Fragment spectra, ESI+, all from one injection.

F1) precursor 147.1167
55.055=12 <C4H7+>
67.055=8 <C5H7+>
69.070=8 <C5H9+>
79.055=5 <C6H7+>
81.070=3
91.054=28 <C7H7+>
93.070=4 <C7H9+>
105.070=82 <C8H9+>
106.073=4
107.086=3
117.070=4 <C9H9+>
119.086=73 <C9H11+>
120.089=4
123.965=4
124.015=7
130.029=2
132.093=2
145.101=5
147.117=100 <C11H15+ (precursor)>
ID: Ion formula C11H15+; adduct and structure open. Confidence 1.00. RT = 4.2 min

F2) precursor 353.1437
69.034=10 <C4H5O+>
71.049=10 <C4H7O+>
75.045=12 <C3H7O2+>
81.034=13 <C5H5O+>
85.029=89 <C4H5O2+>
87.044=10 <C4H7O2+>
89.060=10 <C4H9O2+>
93.070=17 <C7H9+>
95.049=33 <C6H7O+>
97.028=37 <C5H5O2+>
99.044=100 <C5H7O2+>
105.070=12 <C8H9+>
109.028=73 <C6H5O2+>
111.044=18 <C6H7O2+>
125.060=17 <C7H9O2+>
127.039=46 <C6H7O3+>
131.086=35 <C10H11+>
141.054=78 <C7H9O3+>
155.070=76 <C8H11O3+>
159.066=40 <C7H11O4+>
173.133=27 <C13H17+>
335.221=10
ID: Ion formula C14H25O10+; adduct and structure open. Confidence 0.94. RT = 4.6 min

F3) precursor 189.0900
105.070=5 <C8H9+>
119.086=4 <C9H11+>
133.065=92 <C9H9O+>
133.101=7 <C10H13+>
134.068=5
143.086=21 <C11H11+>
145.101=6 <C11H13+>
161.060=2
161.096=55 <C11H13O+>
189.091=100 <C12H13O2+ (precursor)>
ID: Ion C12H13O2+, likely [M+H]+ of C12H12O2; structure open. Confidence 0.85. RT = 4.2 min

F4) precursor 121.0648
53.039=24 <C4H5+>
65.039=4
67.055=4 <C5H7+>
78.997=6
79.054=33 <C6H7+>
80.945=3
81.034=5 <C5H5O+>
84.960=6
91.054=43 <C7H7+>
93.070=100 <C7H9+>
95.049=16 <C6H7O+>
95.060=4
97.008=48
99.003=5
103.054=29 <C8H7+>
104.009=5
105.070=26
107.107=3
108.901=3
114.015=4
116.966=6
121.065=88 <C8H9O+ (precursor)>
ID: Ion formula C8H9O+; adduct and structure open. Likely class: Benzene and substituted derivatives. Confidence 1.00. RT = 4.4 min

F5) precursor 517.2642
69.070=29 <C5H9+>
73.029=10 <C3H5O2+>
83.049=43 <C5H7O+>
87.044=12 <C4H7O2+>
89.060=46 <C4H9O2+>
93.070=15 <C7H9+>
95.086=18 <C7H11+>
105.070=16 <C8H9+>
107.086=6 <C8H11+>
109.065=6 <C7H9O+>
117.070=19 <C9H9+>
131.086=19 <C10H11+>
133.086=29 <C6H13O3+>
143.085=18 <C11H11+>
145.101=16 <C11H13+>
157.101=17 <C12H13+>
159.117=11 <C12H15+>
171.117=6 <C13H15+>
173.132=21 <C13H17+>
199.148=16 <C15H19+>
217.159=100 <C15H21O+>
218.163=6
ID: Ion formula probably C25H41O11+. Confidence 0.80. RT = 4.1 min

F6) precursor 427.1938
79.054=29 <C6H7+>
81.031=5 <C3H6NaO+>
81.070=11 <C6H9+>
83.049=6 <C5H7O+>
91.054=6 <C7H7+>
93.070=8 <C7H9+>
105.070=16 <C8H9+>
107.086=27 <C8H11+>
109.065=18 <C7H9O+>
111.081=15 <C7H11O+>
119.086=7 <C9H11+>
143.070=7 <C7H11O3+>
147.117=31 <C11H15+>
165.128=4 <C11H17O+>
167.107=4 <C10H15O2+>
225.073=9 <C9H14NaO5+>
247.130=5 <C13H20NaO3+>
249.110=5 <C12H18NaO4+>
307.151=19 <C15H24NaO5+>
367.173=41 <C17H28NaO7+>
368.176=4
427.194=100 <C19H32NaO9+ (precursor)>
ID: Ion C19H32NaO9+, likely [M+Na]+ of C19H32O9; structure open. Likely class: Carboxylic acids and derivatives. Confidence 0.93. RT = 4.2 min

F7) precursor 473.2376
67.055=8 <C5H7+>
69.070=16 <C5H9+>
79.054=6 <C6H7+>
81.070=13 <C6H9+>
91.054=6 <C7H7+>
93.070=11 <C7H9+>
95.085=6 <C7H11+>
105.070=12 <C8H9+>
107.085=5 <C8H11+>
117.070=25 <C9H9+>
119.085=5 <C9H11+>
131.085=44 <C10H11+>
132.088=2
145.101=23 <C11H13+>
158.109=3
173.132=100 <C13H17+>
174.136=8
233.153=5 <C15H21O2+>
ID: Ion formula C23H37O10+; adduct and structure open. Confidence 0.99. RT = 4.5 min

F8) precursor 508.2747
67.055=5 <C5H7+>
69.070=10 <C5H9+>
79.054=4 <C6H7+>
81.070=10 <C6H9+>
91.054=6 <C7H7+>
93.070=8 <C7H9+>
95.085=4 <C7H11+>
105.070=10 <C8H9+>
107.086=4
109.065=3
111.080=12 <C7H11O+>
117.070=17 <C9H9+>
119.086=4
131.086=30 <C10H11+>
133.101=3
145.101=15 <C11H13+>
173.132=100 <C13H17+>
174.136=7
191.142=2
233.154=14 <C15H21O2+>
ID: Formula C23H38O11 ([M+NH4]+), rings plus double bonds: 5. No structure assigned. RT = 4.5 min

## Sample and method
Organism or sample type: Homo sapiens
Instrument: Q Exactive
Sample: extract: 80% methanol; time: 19:00 h; material: saliva
Dataset: SEED - Saliva Dataset
Accession: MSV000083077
